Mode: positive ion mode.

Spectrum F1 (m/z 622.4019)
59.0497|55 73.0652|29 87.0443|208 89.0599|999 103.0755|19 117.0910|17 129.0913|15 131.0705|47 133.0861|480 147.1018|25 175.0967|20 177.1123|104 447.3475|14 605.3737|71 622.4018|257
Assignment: Ion C27H60NO14+, likely [M+NH4]+ of C27H56O14; structure open. Class: Organooxygen compounds. RT = 3.7 min.
Ranked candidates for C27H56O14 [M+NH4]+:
  COCCOCCOCCOCCOCCOCCOCCOCCOCCOCCOCCOCCOCCO, p=30%
  CC(O)COCCOCCOCCOCCOCCOCCOCCOCCOCCOCCOCCOCCO (in silico), p=4%
  something else, p=66%
Assigned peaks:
  622.4018 precursor
  605.3737 C27H57O14+ (NH3 lost)
  177.1123 C8H17O4+
  133.0861 C6H13O3+
  131.0705 C6H11O3+
  89.0599 C4H9O2+
  87.0443 C4H7O2+
  59.0497 C3H7O+

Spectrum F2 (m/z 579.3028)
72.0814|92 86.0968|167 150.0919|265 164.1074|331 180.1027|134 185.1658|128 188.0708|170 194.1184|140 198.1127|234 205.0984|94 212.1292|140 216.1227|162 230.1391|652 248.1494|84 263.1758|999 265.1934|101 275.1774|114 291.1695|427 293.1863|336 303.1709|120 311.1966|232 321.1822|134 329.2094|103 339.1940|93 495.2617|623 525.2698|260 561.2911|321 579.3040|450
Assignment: Ion C28H43N4O9+, likely [M+H]+ of C28H42N4O9; structure open. RT = 3.8 min.
Assigned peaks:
  579.3040 precursor
  561.2911 C28H41N4O8+ (H2O lost)
  525.2698 C28H37N4O6+ (3 H2O lost)
  321.1822 C17H25N2O4+
  311.1966 C16H27N2O4+
  303.1709 C17H23N2O3+
  293.1863 C16H25N2O3+
  263.1758 C15H23N2O2+
  248.1494 C11H22NO5+
  230.1391 C11H20NO4+
  216.1227 C10H18NO4+
  212.1292 C11H18NO3+
  205.0984 C11H13N2O2+
  198.1127 C10H16NO3+
  194.1184 C11H16NO2+
  188.0708 C11H10NO2+
  185.1658 C10H21N2O+
  180.1027 C10H14NO2+
  164.1074 C10H14NO+
  150.0919 C9H12NO+
  86.0968 C5H12N+
  72.0814 C4H10N+

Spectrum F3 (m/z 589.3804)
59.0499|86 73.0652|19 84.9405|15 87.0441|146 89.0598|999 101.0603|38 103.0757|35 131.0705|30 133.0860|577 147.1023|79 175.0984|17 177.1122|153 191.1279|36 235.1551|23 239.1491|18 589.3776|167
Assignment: Composition C27H57O13+; not identified further. RT = 4.3 min.
Assigned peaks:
  589.3776 precursor
  177.1122 C8H17O4+
  147.1023 C7H15O3+
  133.0860 C6H13O3+
  89.0598 C4H9O2+
  87.0441 C4H7O2+
  59.0499 C3H7O+

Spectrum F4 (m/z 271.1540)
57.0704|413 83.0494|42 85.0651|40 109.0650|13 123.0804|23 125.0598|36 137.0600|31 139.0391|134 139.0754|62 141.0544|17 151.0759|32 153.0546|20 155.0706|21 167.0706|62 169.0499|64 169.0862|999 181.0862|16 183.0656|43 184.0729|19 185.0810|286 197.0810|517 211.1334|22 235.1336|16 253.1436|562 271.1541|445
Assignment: Composition C14H23O5+; not identified further. Class: Pyrans. RT = 4.8 min.
Assigned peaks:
  271.1541 precursor
  253.1436 C14H21O4+ (H2O lost)
  197.0810 C10H13O4+ (C4H10O lost)
  185.0810 C9H13O4+ (C5H10O lost)
  183.0656 C9H11O4+ (C5H12O lost)
  169.0862 C9H13O3+
  169.0499 C8H9O4+
  167.0706 C9H11O3+
  139.0754 C8H11O2+
  139.0391 C7H7O3+
  83.0494 C5H7O+
  57.0704 C4H9+

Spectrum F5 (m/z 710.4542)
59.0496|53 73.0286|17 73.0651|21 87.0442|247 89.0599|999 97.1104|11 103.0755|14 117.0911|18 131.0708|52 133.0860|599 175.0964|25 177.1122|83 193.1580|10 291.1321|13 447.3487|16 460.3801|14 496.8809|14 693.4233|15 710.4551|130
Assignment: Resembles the [M+NH4]+ spectrum of HO-PEG14-OH (OCCOCCOCCOCCOCCOCCOCCOCCOCCOCCOCCOCCOCCOCCO, m/z 652.4114); the precursor differs by +C3H6O. That gives C31H64O16 ([M+NH4]+). Treat the relationship as a lead only. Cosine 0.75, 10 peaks. RT = 4.0 min.
Assigned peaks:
  710.4551 precursor
  177.1122 C8H17O4+
  175.0964 C8H15O4+
  133.0860 C6H13O3+
  131.0708 C6H11O3+
  117.0911 C6H13O2+
  89.0599 C4H9O2+
  87.0442 C4H7O2+
  73.0651 C4H9O+

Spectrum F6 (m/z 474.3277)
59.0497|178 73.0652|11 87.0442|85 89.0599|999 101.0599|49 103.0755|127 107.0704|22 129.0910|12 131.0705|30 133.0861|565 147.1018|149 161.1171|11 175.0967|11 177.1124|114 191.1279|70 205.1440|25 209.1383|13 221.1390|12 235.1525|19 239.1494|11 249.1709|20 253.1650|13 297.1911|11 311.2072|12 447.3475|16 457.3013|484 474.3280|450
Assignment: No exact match. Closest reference: undecaethylene glycol, OCCOCCOCCOCCOCCOCCOCCOCCOCCOCCOCCO ([M+NH4]+ 520.3328), shifted by -46.0055 (-CH2O2). Likely C21H44O10, observed as [M+NH4]+. The scaffold is a hypothesis. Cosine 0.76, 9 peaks. RT = 3.8 min.
Assigned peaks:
  474.3280 precursor
  457.3013 C21H45O10+ (NH3 lost)
  221.1390 C10H21O5+
  177.1124 C8H17O4+
  175.0967 C8H15O4+
  133.0861 C6H13O3+
  131.0705 C6H11O3+
  129.0910 C7H13O2+
  89.0599 C4H9O2+
  87.0442 C4H7O2+
  73.0652 C4H9O+

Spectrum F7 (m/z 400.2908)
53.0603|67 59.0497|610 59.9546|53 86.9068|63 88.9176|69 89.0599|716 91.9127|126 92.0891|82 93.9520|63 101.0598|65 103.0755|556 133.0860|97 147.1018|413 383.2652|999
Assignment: Ion C18H42NO8+, likely [M+NH4]+ of C18H38O8; structure open. RT = 3.9 min.
Assigned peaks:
  383.2652 C18H39O8+ (NH3 lost)
  147.1018 C7H15O3+
  133.0860 C6H13O3+
  103.0755 C5H11O2+
  101.0598 C5H9O2+
  89.0599 C4H9O2+
  59.0497 C3H7O+

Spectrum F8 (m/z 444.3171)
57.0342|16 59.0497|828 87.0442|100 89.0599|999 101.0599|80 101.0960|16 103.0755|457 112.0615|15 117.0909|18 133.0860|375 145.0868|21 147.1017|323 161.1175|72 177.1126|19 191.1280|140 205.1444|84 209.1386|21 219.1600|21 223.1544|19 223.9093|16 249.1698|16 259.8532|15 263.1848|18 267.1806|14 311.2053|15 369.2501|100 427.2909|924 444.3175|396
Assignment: Ion C20H46NO9+, likely [M+NH4]+ of C20H42O9; structure open. Class: Organooxygen compounds. RT = 4.0 min.
Assigned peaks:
  444.3175 precursor
  427.2909 C20H43O9+ (NH3 lost)
  369.2501 C17H37O8+ (C3H9NO lost)
  205.1444 C10H21O4+
  191.1280 C9H19O4+
  161.1175 C8H17O3+
  147.1017 C7H15O3+
  133.0860 C6H13O3+
  103.0755 C5H11O2+
  101.0599 C5H9O2+
  89.0599 C4H9O2+
  87.0442 C4H7O2+
  59.0497 C3H7O+

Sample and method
The study covers: Phaeomoniella chlamydospora, Phaeoacremonium aleophilum, Eutypa lata
Mass spectrometer: Q Exactive
Material: fungal culture extract
Study: Fungal Siderophores
